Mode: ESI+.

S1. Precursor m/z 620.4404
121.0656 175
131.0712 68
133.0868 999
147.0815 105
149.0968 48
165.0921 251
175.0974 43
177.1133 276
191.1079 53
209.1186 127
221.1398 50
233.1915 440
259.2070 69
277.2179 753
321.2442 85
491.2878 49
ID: C32H62NO10+; most likely C32H58O10 as [M+NH4]+. No structure assigned. Class: Benzene and substituted derivatives. (p = 1.00). Elutes at 352 s.
Chance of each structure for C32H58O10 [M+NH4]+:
- Igepal CA, CC(C)(C)CC(C)(C)c1ccc(OCCOCCOCCOCCOCCOCCOCCOCCOCCO)cc1 0.44
- CCCCCCCCc1ccc(OCCOCCOCCOCCOCCOCCOCCOCCOCCO)cc1 0.14
- other 0.42
Peak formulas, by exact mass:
- 121.0656 C8H9O+
- 131.0712 C6H11O3+
- 133.0868 C6H13O3+
- 147.0815 C10H11O+
- 149.0968 C10H13O+
- 165.0921 C10H13O2+
- 175.0974 C8H15O4+
- 177.1133 C8H17O4+
- 191.1079 C12H15O2+
- 209.1186 C12H17O3+
- 221.1398 C10H21O5+
- 233.1915 C16H25O+
- 259.2070 C18H27O+
- 277.2179 C18H29O2+
- 321.2442 C20H33O3+
- 491.2878 C24H43O10+

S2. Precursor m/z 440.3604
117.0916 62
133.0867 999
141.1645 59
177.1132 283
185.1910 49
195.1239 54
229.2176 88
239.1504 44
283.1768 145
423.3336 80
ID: C22H50NO7+; most likely C22H46O7 as [M+NH4]+. No structure assigned. Class: Organooxygen compounds. (p = 1.00). Elutes at 376 s.
Chance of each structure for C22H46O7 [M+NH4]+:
- CCCCCCCCCCOCCOCCOCCOCCOCCOCCO 0.48
- CC(C)CCCCCCCOCCOCCOCCOCCOCCOCCO 0.05
- other 0.47
Peak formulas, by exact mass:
- 117.0916 C6H13O2+
- 133.0867 C6H13O3+
- 141.1645 C10H21+
- 177.1132 C8H17O4+
- 185.1910 C12H25O+
- 195.1239 C8H19O5+
- 229.2176 C14H29O2+
- 239.1504 C10H23O6+
- 283.1768 C12H27O7+
- 423.3336 C22H47O7+ loss of NH3

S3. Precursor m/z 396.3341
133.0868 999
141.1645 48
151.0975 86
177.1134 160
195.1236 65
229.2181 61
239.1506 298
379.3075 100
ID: C20H46NO6+; most likely C20H42O6 as [M+NH4]+. No structure assigned. (p = 0.99). Elutes at 383 s.
Chance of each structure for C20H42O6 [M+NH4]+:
- 2-[2-[2-[2-(2-decoxyethoxy)ethoxy]ethoxy]ethoxy]ethanol, CCCCCCCCCCOCCOCCOCCOCCOCCO 0.46
- CCCCCC(C)CCCOCCOCCOCCOCCOCCO 0.05
- CCCCCCC(C)CCOCCOCCOCCOCCOCCO 0.05
- CC(C)CCCCCCCOCCOCCOCCOCCOCCO 0.04
- CCCCCCCC(C)COCCOCCOCCOCCOCCO 0.03
- other 0.37
Peak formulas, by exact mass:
- 133.0868 C6H13O3+
- 141.1645 C10H21+
- 151.0975 C6H15O4+
- 177.1134 C8H17O4+
- 195.1236 C8H19O5+
- 239.1506 C10H23O6+
- 379.3075 C20H43O6+ loss of NH3

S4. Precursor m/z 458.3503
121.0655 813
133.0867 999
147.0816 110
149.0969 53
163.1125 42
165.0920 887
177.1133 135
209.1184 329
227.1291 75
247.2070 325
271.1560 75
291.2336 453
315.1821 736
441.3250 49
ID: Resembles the [M+NH4]+ spectrum of MG 18:3 (m/z 370.2952); the precursor differs by +C4H8O2. Ion C25H48NO6+, neutral C25H44O6. Treat the relationship as a lead only. Elutes at 421 s.
Peak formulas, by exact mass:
- 121.0655 C8H9O+
- 147.0816 C10H11O+
- 165.0920 C10H13O2+
- 209.1184 C12H17O3+
- 227.1291 C12H19O4+
- 247.2070 C17H27O+
- 271.1560 C14H23O5+
- 315.1821 C16H27O6+

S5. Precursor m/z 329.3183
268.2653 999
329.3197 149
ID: Ion formula C19H41N2O2+; adduct and structure open. (p = 0.99). Elutes at 429 s.
Chance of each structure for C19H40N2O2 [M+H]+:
- N,N-dimethyl-3-(tetradecanoylamino)propan-1-amine oxide, CCCCCCCCCCCCCC(=O)NCCC[N+](C)(C)[O-] 0.28
- other 0.72
Peak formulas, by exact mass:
- 268.2653 C17H34NO+ loss of C2H7NO
- 329.3197 C19H41N2O2+ precursor

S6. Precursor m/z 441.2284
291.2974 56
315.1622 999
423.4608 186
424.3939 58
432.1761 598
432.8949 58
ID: No confident match or formula. Elutes at 433 s.

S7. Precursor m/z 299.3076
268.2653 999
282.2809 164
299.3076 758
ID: C18H39N2O+; most likely C18H38N2O as [M+H]+. No structure assigned. (p = 0.99). Elutes at 434 s.
Chance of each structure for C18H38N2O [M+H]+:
- N-[3-(methylamino)propyl]tetradecanamide, CCCCCCCCCCCCCC(=O)NCCCNC 0.35
- other 0.65
Peak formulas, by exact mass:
- 268.2653 C17H34NO+ loss of CH5N
- 282.2809 C18H36NO+ loss of NH3
- 299.3076 C18H39N2O+ precursor

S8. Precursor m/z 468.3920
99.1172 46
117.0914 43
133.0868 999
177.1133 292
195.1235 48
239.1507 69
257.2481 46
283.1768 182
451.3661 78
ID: C24H54NO7+; most likely C24H50O7 as [M+NH4]+. No structure assigned. Class: Organooxygen compounds. (p = 1.00). Elutes at 452 s.
Chance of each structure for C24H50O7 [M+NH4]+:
- Hexaethylene glycol monododecyl ether, CCCCCCCCCCCCOCCOCCOCCOCCOCCOCCO 0.55
- other 0.45
Peak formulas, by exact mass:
- 99.1172 C7H15+
- 117.0914 C6H13O2+
- 195.1235 C8H19O5+
- 239.1507 C10H23O6+
- 257.2481 C16H33O2+
- 283.1768 C12H27O7+
- 451.3661 C24H51O7+ loss of NH3

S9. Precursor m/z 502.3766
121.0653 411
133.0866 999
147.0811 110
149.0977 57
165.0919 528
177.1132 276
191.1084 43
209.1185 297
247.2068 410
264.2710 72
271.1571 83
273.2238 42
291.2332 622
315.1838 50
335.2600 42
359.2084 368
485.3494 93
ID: Ion formula C27H52NO7+; adduct and structure open. Class: Benzene and substituted derivatives. (p = 1.00). Elutes at 453 s.
Peak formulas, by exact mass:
- 121.0653 C8H9O+
- 147.0811 C10H11O+
- 149.0977 C10H13O+
- 165.0919 C10H13O2+
- 191.1084 C12H15O2+
- 209.1185 C12H17O3+
- 247.2068 C17H27O+
- 264.2710 C18H34N+
- 273.2238 C19H29O+
- 359.2084 C18H31O7+
- 485.3494 C27H49O7+ loss of NH3

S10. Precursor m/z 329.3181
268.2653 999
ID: Ion formula C19H41N2O2+; adduct and structure open. (p = 0.94). Elutes at 463 s.
Chance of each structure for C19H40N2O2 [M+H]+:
- N,N-dimethyl-3-(tetradecanoylamino)propan-1-amine oxide, CCCCCCCCCCCCCC(=O)NCCC[N+](C)(C)[O-] 0.34
- other 0.66
Peak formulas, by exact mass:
- 268.2653 C17H34NO+ loss of C2H7NO

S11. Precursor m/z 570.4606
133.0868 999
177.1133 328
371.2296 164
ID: C29H64NO9+; most likely C29H60O9 as [M+NH4]+. No structure assigned. Class: Organooxygen compounds. (p = 0.92). Elutes at 467 s.
Chance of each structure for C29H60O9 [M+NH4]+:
- CCCCCCCCCCCC(C)OCCOCCOCCOCCOCCOCCOCCOCCO 0.27
- CCCCCCCCCCCCCOCCOCCOCCOCCOCCOCCOCCOCCO 0.18
- other 0.55
Peak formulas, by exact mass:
- 133.0868 C6H13O3+
- 177.1133 C8H17O4+
- 371.2296 C16H35O9+

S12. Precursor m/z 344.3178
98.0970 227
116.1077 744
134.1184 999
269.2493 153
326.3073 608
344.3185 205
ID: C20H42NO3+; most likely C20H41NO3 as [M+H]+. No structure assigned. (p = 1.00). Elutes at 477 s.
Chance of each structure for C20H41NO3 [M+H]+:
- N,N-bis(2-hydroxypropyl)tetradecanamide, CCCCCCCCCCCCCC(=O)N(CC(C)O)CC(C)O 0.48
- other 0.52
Peak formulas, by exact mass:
- 98.0970 C6H12N+
- 116.1077 C6H14NO+
- 134.1184 C6H16NO2+
- 269.2493 C17H33O2+ loss of C3H9NO
- 326.3073 C20H40NO2+ loss of H2O
- 344.3185 C20H42NO3+ precursor

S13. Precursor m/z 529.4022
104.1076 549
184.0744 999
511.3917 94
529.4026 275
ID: Precursor ion composition C32H53N2O4+; no structure assigned. Elutes at 491 s.
Peak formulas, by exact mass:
- 104.1076 C5H14NO+
- 184.0744 C9H12O4+•
- 511.3917 C32H51N2O3+ loss of H2O
- 529.4026 C32H53N2O4+ precursor

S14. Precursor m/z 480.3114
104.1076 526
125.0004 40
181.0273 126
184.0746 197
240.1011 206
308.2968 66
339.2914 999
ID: Ion formula C23H47NO7P+; adduct and structure open. Class: Glycerophospholipids. (p = 1.00). Elutes at 491 s.
Peak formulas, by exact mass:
- 104.1076 C5H14NO+
- 125.0004 C2H6O4P+
- 181.0273 C5H10O5P+
- 184.0746 C5H15NO4P+
- 240.1011 C8H19NO5P+
- 308.2968 C20H38NO+
- 339.2914 C21H39O3+

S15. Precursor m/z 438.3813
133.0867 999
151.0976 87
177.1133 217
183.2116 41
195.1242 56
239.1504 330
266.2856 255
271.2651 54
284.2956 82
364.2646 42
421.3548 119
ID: C23H52NO6+; most likely C23H48O6 as [M+NH4]+. No structure assigned. Class: Organooxygen compounds. (p = 0.92). Elutes at 506 s.
Chance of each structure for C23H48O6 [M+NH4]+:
- 2-[2-[2-[2-(2-tridecoxyethoxy)ethoxy]ethoxy]ethoxy]ethanol, CCCCCCCCCCCCCOCCOCCOCCOCCOCCO 0.21
- other 0.79
Peak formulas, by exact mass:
- 151.0976 C6H15O4+
- 183.2116 C13H27+
- 195.1242 C8H19O5+
- 239.1504 C10H23O6+
- 421.3548 C23H49O6+ loss of NH3

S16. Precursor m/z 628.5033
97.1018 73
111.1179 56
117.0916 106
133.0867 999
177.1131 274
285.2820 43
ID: C32H70NO10+; most likely C32H66O10 as [M+NH4]+. No structure assigned. Class: Organooxygen compounds. (p = 0.76). Elutes at 519 s.
Chance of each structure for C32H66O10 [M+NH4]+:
- CCCCCCCCCCCCCCOCCOCCOCCOCCOCCOCCOCCOCCOCCO 0.51
- other 0.49
Peak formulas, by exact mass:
- 97.1018 C7H13+
- 111.1179 C8H15+
- 117.0916 C6H13O2+
- 133.0867 C6H13O3+
- 177.1131 C8H17O4+

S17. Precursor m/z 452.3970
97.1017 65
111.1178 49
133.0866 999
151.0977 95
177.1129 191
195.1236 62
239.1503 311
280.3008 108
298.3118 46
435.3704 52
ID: C24H54NO6+; most likely C24H50O6 as [M+NH4]+. No structure assigned. Class: Organooxygen compounds. (p = 0.92). Elutes at 556 s.
Chance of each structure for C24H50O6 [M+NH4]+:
- CCCCCCCCCCCCCCOCCOCCOCCOCCOCCO 0.55
- other 0.45
Peak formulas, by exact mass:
- 97.1017 C7H13+
- 111.1178 C8H15+
- 151.0977 C6H15O4+
- 195.1236 C8H19O5+
- 239.1503 C10H23O6+
- 435.3704 C24H51O6+ loss of NH3

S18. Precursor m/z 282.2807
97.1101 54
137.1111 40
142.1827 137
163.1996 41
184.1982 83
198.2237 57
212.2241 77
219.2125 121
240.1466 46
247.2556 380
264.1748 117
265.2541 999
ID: Ion formula C18H36NO+; adduct and structure open. (p = 0.97). Elutes at 561 s.
Peak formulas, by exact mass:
- 198.2237 C13H28N+ loss of C5H8O
- 219.2125 C16H27+ loss of C2H9NO
- 265.2541 C18H33O+ loss of NH3

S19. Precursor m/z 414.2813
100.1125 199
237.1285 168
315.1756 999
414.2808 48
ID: C29H36NO+; most likely C29H35NO as [M+H]+. No structure assigned. (p = 0.98). Elutes at 567 s.
Peak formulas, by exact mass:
- 100.1125 C6H14N+
- 237.1285 C17H17O+
- 315.1756 C23H23O+ loss of C6H13N
- 414.2808 C29H36NO+ precursor

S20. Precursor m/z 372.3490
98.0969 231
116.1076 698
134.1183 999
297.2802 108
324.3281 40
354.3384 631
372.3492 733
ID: C22H46NO3+; most likely C22H45NO3 as [M+H]+. No structure assigned. Class: Fatty Acyls. (p = 0.99). Elutes at 574 s.
Chance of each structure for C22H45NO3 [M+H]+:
- N,N-bis(2-hydroxypropyl)hexadecanamide, CCCCCCCCCCCCCCCC(=O)N(CC(C)O)CC(C)O 0.47
- other 0.53
Peak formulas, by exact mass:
- 98.0969 C6H12N+
- 116.1076 C6H14NO+
- 134.1183 C6H16NO2+
- 297.2802 C19H37O2+ loss of C3H9NO
- 324.3281 C21H42NO+ loss of CH4O2
- 354.3384 C22H44NO2+ loss of H2O
- 372.3492 C22H46NO3+ precursor

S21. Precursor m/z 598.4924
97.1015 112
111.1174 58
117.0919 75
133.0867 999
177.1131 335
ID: C31H68NO9+; most likely C31H64O9 as [M+NH4]+. No structure assigned. Class: Organooxygen compounds. (p = 0.95). Elutes at 578 s.
Chance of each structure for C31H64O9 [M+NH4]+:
- CCCCCCCCCCCCCCCOCCOCCOCCOCCOCCOCCOCCOCCO 0.48
- CC(C)CCCC(C)CCCC(C)CCOCCOCCOCCOCCOCCOCCOCCOCCO 0.07
- other 0.45
Peak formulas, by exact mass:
- 97.1015 C7H13+
- 111.1174 C8H15+
- 117.0919 C6H13O2+

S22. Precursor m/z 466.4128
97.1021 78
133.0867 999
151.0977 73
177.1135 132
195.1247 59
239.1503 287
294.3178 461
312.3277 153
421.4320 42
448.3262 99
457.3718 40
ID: C25H56NO6+; most likely C25H52O6 as [M+NH4]+. No structure assigned. Class: Organooxygen compounds. (p = 0.97). Elutes at 613 s.
Chance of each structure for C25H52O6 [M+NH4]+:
- CCCCCCCCCCCCCCCOCCOCCOCCOCCOCCO 0.44
- other 0.56
Peak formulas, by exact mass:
- 97.1021 C7H13+
- 151.0977 C6H15O4+
- 195.1247 C8H19O5+
- 239.1503 C10H23O6+

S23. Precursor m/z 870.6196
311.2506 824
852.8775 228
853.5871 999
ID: Unknown. Elutes at 618 s.

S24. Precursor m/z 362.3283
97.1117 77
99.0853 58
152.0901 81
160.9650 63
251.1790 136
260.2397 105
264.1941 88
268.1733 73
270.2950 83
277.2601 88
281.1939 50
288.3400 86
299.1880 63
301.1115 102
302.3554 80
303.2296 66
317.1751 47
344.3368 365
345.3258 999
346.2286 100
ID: Ion formula C20H44NO4+; adduct and structure open. (p = 0.91). Elutes at 635 s.
Peak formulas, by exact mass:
- 260.2397 C18H30N+

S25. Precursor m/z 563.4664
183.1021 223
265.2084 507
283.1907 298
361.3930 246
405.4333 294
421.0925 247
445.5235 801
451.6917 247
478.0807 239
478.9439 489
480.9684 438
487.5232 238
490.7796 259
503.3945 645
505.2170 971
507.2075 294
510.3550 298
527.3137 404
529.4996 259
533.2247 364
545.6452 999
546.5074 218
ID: No annotation. Elutes at 711 s.

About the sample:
Species: Homo sapiens
MS platform: LTQ Orbitrap Velos
Treatment: viral protein NSP7 plasmid
Strain: HEK293T
Material: cells
Time: 48 h
Project: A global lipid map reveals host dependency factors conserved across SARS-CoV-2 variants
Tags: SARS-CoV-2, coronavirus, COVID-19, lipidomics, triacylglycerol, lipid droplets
